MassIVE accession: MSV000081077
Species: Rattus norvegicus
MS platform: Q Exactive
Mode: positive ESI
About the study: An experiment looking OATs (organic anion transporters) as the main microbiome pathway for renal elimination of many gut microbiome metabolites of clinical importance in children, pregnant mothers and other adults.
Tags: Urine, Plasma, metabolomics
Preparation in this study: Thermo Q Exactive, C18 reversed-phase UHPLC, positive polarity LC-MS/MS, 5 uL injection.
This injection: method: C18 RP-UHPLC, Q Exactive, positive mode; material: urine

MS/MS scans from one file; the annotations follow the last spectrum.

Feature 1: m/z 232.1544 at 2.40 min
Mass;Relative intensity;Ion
60.045;53;C2H6NO+
81.070;8;C6H9+
93.070;13;C7H9+
95.086;48;C7H11+
99.080;16;C6H11O+
107.085;21;C8H11+
109.101;24;C8H13+
112.112;20;C7H14N+
121.101;27;C9H13+
133.101;15;C10H13+ loss of CH9NO4
137.096;40;C9H13O+ loss of C2H9NO3
151.112;10;C10H15O+ loss of CH7NO3
154.123;33;C9H16NO+ loss of C2H6O3
155.107;8;C9H15O2+ loss of C2H7NO2
172.133;40;C9H18NO2+ loss of C2H4O2
177.164;64;
178.167;11;
195.175;9;
196.133;11;C11H18NO2+ loss of 2 H2O
214.144;100;C11H20NO3+ loss of H2O
215.128;25;C11H19O4+ loss of NH3
215.147;11;
Feature 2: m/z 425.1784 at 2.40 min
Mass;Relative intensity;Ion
133.101;10;C10H13+
173.132;3;
199.021;3;
217.032;6;C6H10NaO7+
231.136;4;C13H20NaO2+
249.146;100;C13H22NaO3+
250.149;16;
425.178;28;C19H30NaO9+ precursor
Feature 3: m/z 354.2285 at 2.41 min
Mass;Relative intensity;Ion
60.081;17;C3H10N+
67.055;26;C5H7+
81.070;3;C6H9+
85.028;58;C4H5O2+
91.054;9;C7H7+
105.070;4;C8H9+
109.065;2;
125.060;3;
131.085;8;C10H11+
133.101;67;C10H13+
134.105;7;
144.101;2;
147.117;8;C11H15+
157.101;3;
175.111;7;C12H15O+
179.104;8;
193.123;3;C12H17O2+
209.081;2;
253.143;3;C14H21O4+
313.165;2;
337.160;2;
354.228;100;C19H32NO5+ precursor
Feature 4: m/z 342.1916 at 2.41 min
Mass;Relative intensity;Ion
60.081;9;C3H10N+
85.029;54;C4H5O2+
107.086;19;C8H11+
109.101;3;C8H13+
125.096;4;C8H13O+
135.080;46;C9H11O+
136.084;5;
144.102;2;
153.051;2;
153.091;13;C9H13O2+
163.075;37;C10H11O2+
164.078;4;
178.050;6;C9H8NO3+
237.112;78;C13H17O4+
238.115;15;
265.106;6;C14H17O5+ loss of C3H11NO
277.140;4;
279.156;4;
283.117;21;C14H19O6+ loss of C3H9N
342.191;100;C17H28NO6+ precursor
Feature 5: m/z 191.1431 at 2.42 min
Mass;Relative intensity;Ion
56.965;2;
85.065;2;
91.054;3;
95.086;11;C7H11+ loss of C6H8O
97.064;3;
97.991;2;
105.034;3;
105.070;7;C8H9+ loss of C5H10O
107.086;2;
116.966;3;
128.019;8;
131.086;15;C10H11+ loss of C3H8O
133.101;100;C10H13+ loss of C3H6O
134.104;9;
139.982;4;
145.101;7;C11H13+ loss of C2H6O
147.049;4;
150.015;2;
167.977;9;
173.133;36;C13H17+ loss of H2O
174.137;3;
191.143;10;C13H19O+ precursor
Feature 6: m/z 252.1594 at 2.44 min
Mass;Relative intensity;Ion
76.040;12;C2H6NO2+
81.070;7;C6H9+
95.085;6;C7H11+
105.070;7;C8H9+
107.085;6;C8H11+
109.065;20;C7H9O+
109.101;11;C8H13+
123.080;17;C8H11O+
133.101;15;C10H13+
137.060;8;C8H9O2+
147.117;6;C11H15+
151.112;8;C10H15O+
169.122;6;C10H17O2+ loss of C4H5NO
189.094;10;
189.128;8;C13H17O+ loss of CH5NO2
206.154;34;C13H20NO+ loss of CH2O2
207.157;6;
212.091;6;
217.123;7;C14H17O2+ loss of H2O + NH3
234.149;38;C14H20NO2+ loss of H2O
235.132;13;C14H19O3+ loss of NH3
252.159;100;C14H22NO3+ precursor
Feature 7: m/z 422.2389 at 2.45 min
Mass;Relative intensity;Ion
81.070;2;
109.102;3;
119.086;15;C9H11+
123.117;15;C9H15+
133.101;19;C10H13+
134.104;2;
135.117;27;C10H15+
137.018;2;
141.018;18;C6H5O4+
151.112;2;
169.122;2;
175.148;100;C13H19+
176.151;16;
193.159;56;C13H21O+
194.162;8;
210.157;2;
211.169;55;C13H23O2+
212.172;4;
228.048;23;
229.180;10;C13H25O3+
246.059;22;
247.130;30;
Feature 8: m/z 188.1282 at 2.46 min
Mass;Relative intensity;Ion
57.070;3;
60.045;3;
61.040;37;
64.016;5;
67.054;4;
70.977;3;
76.040;68;C2H6NO2+
83.060;11;
85.101;28;C6H13+
95.085;100;C7H11+ loss of C2H7NO3
96.089;5;
100.112;4;
103.915;2;
104.045;16;
113.096;39;C7H13O+ loss of C2H5NO2
118.065;13;C8H8N+ loss of CH10O3
123.080;3;
146.060;33;
147.063;5;
148.076;96;
151.075;3;
188.128;3;C9H18NO3+ precursor
Feature 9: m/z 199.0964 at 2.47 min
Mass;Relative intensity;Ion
67.055;9;C5H7+
93.070;24;C7H9+
95.085;9;C7H11+
107.086;10;C8H11+ loss of C2H4O4
109.101;9;C8H13+ loss of C2H2O4
111.080;9;C7H11O+ loss of C3H4O3
117.070;15;C9H9+ loss of CH6O4
119.086;9;C9H11+ loss of CH4O4
125.023;23;C6H5O3+ loss of C4H10O
128.951;14;
135.080;100;C9H11O+ loss of CH2O2 + H2O
136.084;14;
139.075;28;C8H11O2+ loss of C2H4O2
153.091;65;C9H13O2+ loss of CH2O2
154.094;7;
158.154;22;
158.961;7;
163.076;9;C10H11O2+ loss of 2 H2O
169.977;6;
181.086;69;C10H13O3+ loss of H2O
182.089;10;
199.096;11;C10H15O4+ precursor
Feature 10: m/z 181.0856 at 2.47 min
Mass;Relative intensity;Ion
55.018;4;C3H3O+
56.965;12;
67.055;7;C5H7+
93.070;14;C7H9+ loss of C3H4O3
97.991;9;
98.984;9;
105.034;100;C7H5O+ loss of C3H8O2
106.037;12;
107.085;4;C8H11+ loss of C2H2O3
109.101;6;C8H13+ loss of C2O3
111.080;7;C7H11O+ loss of C3H2O2
117.070;7;C9H9+ loss of CH2O2 + H2O
121.065;6;C8H9O+ loss of C2H4O2
125.023;2;
135.080;45;C9H11O+ loss of CH2O2
136.084;4;
137.036;4;
139.075;12;C8H11O2+ loss of C2H2O
140.068;14;
153.091;30;C9H13O2+ loss of CO
163.075;5;C10H11O2+ loss of H2O
181.085;17;C10H13O3+ precursor
Feature 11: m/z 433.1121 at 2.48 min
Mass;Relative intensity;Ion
85.029;3;
123.044;14;C7H7O2+
131.034;2;
137.023;3;
141.018;3;
163.039;62;C9H7O3+
164.043;2;
235.058;6;
257.081;100;C15H13O4+
258.083;18;
Feature 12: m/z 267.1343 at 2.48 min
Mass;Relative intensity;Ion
84.081;2;
130.086;3;
134.096;100;C9H12N+
135.100;10;
161.107;28;C10H13N2+
162.091;54;C10H12NO+
163.095;7;
179.118;5;C10H15N2O+ loss of C3H4O3
193.134;2;
197.128;32;C10H17N2O2+ loss of C3H2O2
198.131;3;
203.117;2;
221.129;5;C12H17N2O2+ loss of CH2O2
225.125;8;
239.139;42;C12H19N2O3+ loss of CO
240.142;6;
249.125;4;C13H17N2O3+ loss of H2O
267.134;5;C13H19N2O4+ precursor
Feature 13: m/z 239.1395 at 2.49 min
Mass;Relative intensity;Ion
67.055;4;C5H7+
84.081;6;C5H10N+
93.070;5;C7H9+
95.085;6;C7H11+
96.089;3;
109.101;7;C8H13+
110.104;6;
130.086;6;C6H12NO2+
134.096;100;C9H12N+
135.081;13;C9H11O+
135.100;10;
139.075;6;C8H11O2+
153.091;8;C9H13O2+ loss of C3H6N2O
155.107;3;
156.110;5;
162.091;13;C10H12NO+ loss of C2H7NO2
180.102;11;C10H14NO2+ loss of C2H5NO
181.086;11;C10H13O3+ loss of C2H6N2
197.129;30;C10H17N2O2+ loss of C2H2O
198.132;3;
222.112;4;
239.140;19;C12H19N2O3+ precursor
Feature 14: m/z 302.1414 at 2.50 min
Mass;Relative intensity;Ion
81.070;23;C6H9+
85.029;12;C4H5O2+
91.054;18;C7H7+
107.049;19;C7H7O+
119.086;40;C9H11+
121.065;39;C8H9O+
129.070;14;C10H9+
133.101;21;C10H13+
143.085;20;C11H11+
147.080;59;C10H11O+
161.096;100;C11H13O+
162.099;12;
171.081;17;C12H11O+
179.107;17;C11H15O2+
189.091;76;C12H13O2+
190.094;13;
207.101;62;C12H15O3+ loss of C2H9NOS
208.105;12;
225.112;48;C12H17O4+ loss of C2H7NS
285.115;52;C14H21O4S+ loss of NH3
286.118;13;
302.141;24;C14H24NO4S+ precursor
Feature 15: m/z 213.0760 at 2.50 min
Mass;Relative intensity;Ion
67.055;7;C5H7+
81.070;17;C6H9+
91.054;6;C7H7+
93.070;7;C7H9+
95.085;25;C7H11+
103.054;7;C8H7+
125.023;26;C6H5O3+ loss of C4H8O2
131.049;46;C9H7O+ loss of CH6O4
133.101;6;
135.044;32;C8H7O2+ loss of C2H6O3
147.044;7;C9H7O2+ loss of CH6O3
149.060;12;C9H9O2+ loss of CH2O2 + H2O
149.132;6;
151.039;27;C8H7O3+ loss of C2H6O2
159.117;14;
177.055;28;C10H9O3+ loss of 2 H2O
177.127;14;
192.029;7;
195.065;82;C10H11O4+ loss of H2O
196.068;7;
196.133;18;
213.076;100;C10H13O5+ precursor
Feature 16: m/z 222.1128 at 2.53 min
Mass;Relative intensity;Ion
91.054;2;
103.058;2;
104.061;2;
105.034;100;C7H5O+
105.070;58;C8H9+
106.037;14;
106.073;4;
111.968;2;
121.065;3;
131.049;38;C9H7O+ loss of C3H9NO2
134.097;2;
136.075;3;
176.053;2;
180.065;11;C9H10NO3+ loss of C3H6
204.102;40;C12H14NO2+ loss of H2O
205.105;6;
222.113;9;C12H16NO3+ precursor
Feature 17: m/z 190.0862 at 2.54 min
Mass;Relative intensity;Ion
61.040;2;
103.054;6;C8H7+ loss of C3H5NO2
131.049;100;C9H7O+ loss of C2H5NO
132.052;11;
149.060;20;C9H9O2+ loss of C2H3N
162.055;2;
167.977;3;
Feature 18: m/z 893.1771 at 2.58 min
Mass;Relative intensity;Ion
271.060;100;C15H11O5+
272.063;13;
447.093;13;C21H19O11+
Feature 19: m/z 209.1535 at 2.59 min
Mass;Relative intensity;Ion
69.070;9;C5H9+
80.050;13;
84.960;38;
95.086;38;C7H11+
107.086;41;C8H11+
109.101;29;C8H13+
121.101;25;C9H13+ loss of C4H8O2
122.060;14;
123.080;13;C8H11O+ loss of C5H10O
125.096;15;C8H13O+ loss of C5H8O
133.101;31;C10H13+ loss of C3H8O2
135.080;11;C9H11O+ loss of C4H10O
143.997;12;
147.117;17;C11H15+ loss of C2H6O2
149.133;9;C11H17+ loss of C2H4O2
151.075;11;C9H11O2+ loss of C4H10
151.112;97;C10H15O+ loss of C3H6O
163.148;20;C12H19+ loss of CH2O2
173.133;24;C13H17+ loss of 2 H2O
191.143;100;C13H19O+ loss of H2O
192.146;17;
209.153;25;C13H21O2+ precursor
Feature 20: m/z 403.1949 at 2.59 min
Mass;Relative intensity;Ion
95.049;5;C6H7O+
95.086;6;C7H11+
105.070;5;C8H9+
107.086;5;C8H11+
119.086;7;C9H11+
131.086;19;C10H11+
133.101;56;C10H13+
141.018;14;C6H5O4+
147.117;6;C11H15+
148.004;6;
149.132;16;C11H17+
151.112;5;C10H15O+
153.091;13;C9H13O2+
161.132;23;C12H17+
163.147;11;C12H19+
173.133;85;C13H17+
191.143;100;C13H19O+
192.147;7;
209.153;58;C13H21O2+
210.157;6;
227.164;38;C13H23O3+
363.216;6;
Feature 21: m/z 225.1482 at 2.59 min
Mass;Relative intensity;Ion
95.086;15;C7H11+
107.086;7;C8H11+
113.964;55;
121.065;6;C8H9O+
121.101;18;C9H13+
123.080;19;C8H11O+
131.974;17;
137.096;22;C9H13O+ loss of C4H8O2
141.959;39;
147.116;7;C11H15+ loss of C2H6O3
149.096;100;C10H13O+ loss of C3H8O2
150.100;7;
151.111;6;C10H15O+ loss of C3H6O2
154.990;15;
159.969;49;
161.132;8;C12H17+ loss of CH2O2 + H2O
165.127;6;C11H17O+ loss of C2H4O2
170.060;10;
182.985;38;
189.090;7;
189.127;38;C13H17O+ loss of 2 H2O
207.138;43;C13H19O2+ loss of H2O
Feature 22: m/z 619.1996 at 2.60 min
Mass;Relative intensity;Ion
181.011;12;C6H6NaO5+
199.021;96;C6H8NaO6+
200.025;5;
240.047;8;
321.094;100;C14H18NaO7+
322.098;13;
Feature 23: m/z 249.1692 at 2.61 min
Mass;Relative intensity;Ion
71.086;15;C5H11+
79.054;12;C6H7+
81.070;27;C6H9+
85.029;13;C4H5O2+
85.101;34;C6H13+
93.070;25;C7H9+
95.086;74;C7H11+
99.044;10;C5H7O2+
99.080;26;C6H11O+
107.086;12;C8H11+
113.096;100;C7H13O+
133.101;14;C10H13+
135.117;66;C10H15+
149.133;31;C11H17+
151.111;20;C10H15O+ loss of C2H10O4
159.117;14;C12H15+ loss of H10O5
173.069;7;
177.127;43;C12H17O+ loss of H8O4
191.143;15;
195.138;50;C12H19O2+ loss of 3 H2O
196.141;12;
213.148;17;C12H21O3+ loss of 2 H2O
Feature 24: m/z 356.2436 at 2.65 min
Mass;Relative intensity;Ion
60.081;13;C3H10N+
69.070;4;C5H9+
79.054;4;C6H7+
83.061;3;
85.028;70;C4H5O2+
93.070;12;C7H9+
107.086;12;C8H11+
133.101;4;C10H13+
135.117;62;C10H15+
136.119;3;
139.076;4;C8H11O2+
149.132;11;C11H17+
159.117;3;C12H15+
177.127;5;C12H17O+
178.131;3;
181.120;3;
195.137;4;
245.070;4;
267.703;3;
277.046;13;
293.171;4;
356.243;100;C19H34NO5+ precursor
Feature 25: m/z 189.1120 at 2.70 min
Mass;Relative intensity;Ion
55.055;23;C4H7+
61.040;29;
67.055;5;C5H7+
69.034;6;C4H5O+
69.070;5;C5H9+
81.070;12;C6H9+
83.049;3;
83.060;7;
83.086;23;C6H11+
93.070;6;C7H9+ loss of C2H8O4
97.101;85;C7H13+ loss of C2H4O4
98.104;4;
100.112;69;
107.085;15;C8H11+ loss of CH6O4
125.096;100;C8H13O+ loss of CH2O2 + H2O
126.099;6;
135.080;5;C9H11O+ loss of 3 H2O
142.123;4;
146.118;13;
148.076;4;
171.101;5;C9H15O3+ loss of H2O
189.112;40;C9H17O4+ precursor

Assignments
1 (232.1544): Composition C11H22NO4+; not identified further.
2 (425.1784): Ion C19H30NaO9+, likely [M+Na]+ of C19H30O9; structure open.
3 (354.2285): Lipid: CAR 12:3;O (C19H31NO5, [M+H]+).
4 (342.1916): Fragments are those of a acylcarnitine. Mass fits CAR 10:3;O2, C17H27NO6, as [M+H]+. The places of the oxygens and of any double bond are not determined.
5 (191.1431): Composition C13H19O+; not identified further.
6 (252.1594): Composition C14H22NO3+; not identified further. Confidence 0.98.
7 (422.2389): Ion C19H36NO9+, likely [M+NH4]+ of C19H32O9; structure open.
8 (188.1282): Ion C9H18NO3+, likely [M+H]+ of C9H17NO3; structure open. Class: Carboxylic acids and derivatives.
Ranked candidates for C9H17NO3 [M+H]+: N-Heptanoylglycine, CCCCCCC(=O)NCC(=O)O, p=11%; none of these, p=89%
9 (199.0964): Ion C10H15O4+, likely [M+H]+ of C10H14O4; structure open.
10 (181.0856): Composition C10H13O3+; not identified further.
11 (433.1121): Composition C21H21O10+; not identified further. Class: Isoflavonoids.
12 (267.1343): Ion C13H19N2O4+, likely [M+H]+ of C13H18N2O4; structure open. Class: Carboxylic acids and derivatives.
Ranked candidates for C13H18N2O4 [M+H]+: CC(=O)NC(CCCCn1cccc1C=O)C(=O)O (in silico), p=19%; none of these, p=81%
13 (239.1395): Tentative composition C12H19N2O3+. Confidence 0.65.
14 (302.1414): Ion C14H24NO4S+, likely [M+NH4]+ of C14H20O4S; structure open.
15 (213.0760): Ion C10H13O5+, likely [M+H]+ of C10H12O5; structure open. Confidence 0.85.
16 (222.1128): Ion C12H16NO3+, likely [M+H]+ of C12H15NO3; structure open. Confidence 0.98.
17 (190.0862): Composition C11H12NO2+; not identified further. Confidence 0.97.
18 (893.1771): Composition C42H37O22+; not identified further. Confidence 0.99.
Ranked candidates for C21H18O11 [2M+H]+: apigenin-7-O-glucuronide, O=C(O)C1OC(Oc2cc(O)c3c(=O)cc(-c4ccc(O)cc4)oc3c2)C(O)C(O)C1O, p=30%; baicalin, O=C(O)C1OC(Oc2cc3oc(-c4ccccc4)cc(=O)c3c(O)c2O)C(O)C(O)C1O, p=13%; O=C(O)C1OC(Oc2cc(O)c3c(=O)c(-c4ccc(O)cc4)coc3c2)C(O)C(O)C1O, p=6%; none of these, p=51%
19 (209.1535): Composition C13H21O2+; not identified further.
20 (403.1949): Ion C19H31O9+, likely [M+H]+ of C19H30O9; structure open.
21 (225.1482): Ion C13H21O3+, likely [M+H]+ of C13H20O3; structure open.
22 (619.1996): Composition C28H36NaO14+; not identified further. Class: Organooxygen compounds. Confidence 0.99.
23 (249.1692): Ion C12H25O5+, likely [M+H]+ of C12H24O5; structure open.
24 (356.2436): CAR 12:2;O, C19H33NO5, [M+H]+; acylcarnitine by its class-specific fragments.
25 (189.1120): Ion C9H17O4+, likely [M+H]+ of C9H16O4; structure open. Class: Fatty Acyls. Confidence 0.93.
Ranked candidates for C9H16O4 [M+H]+: Azelaic acid, O=C(O)CCCCCCCC(=O)O, p=49%; 3-ethylheptanedioic acid, CCC(CCCC(=O)O)CC(=O)O, p=3%; 3,4-dimethylheptanedioic acid, CC(CCC(=O)O)C(C)CC(=O)O, p=3%; none of these, p=45%
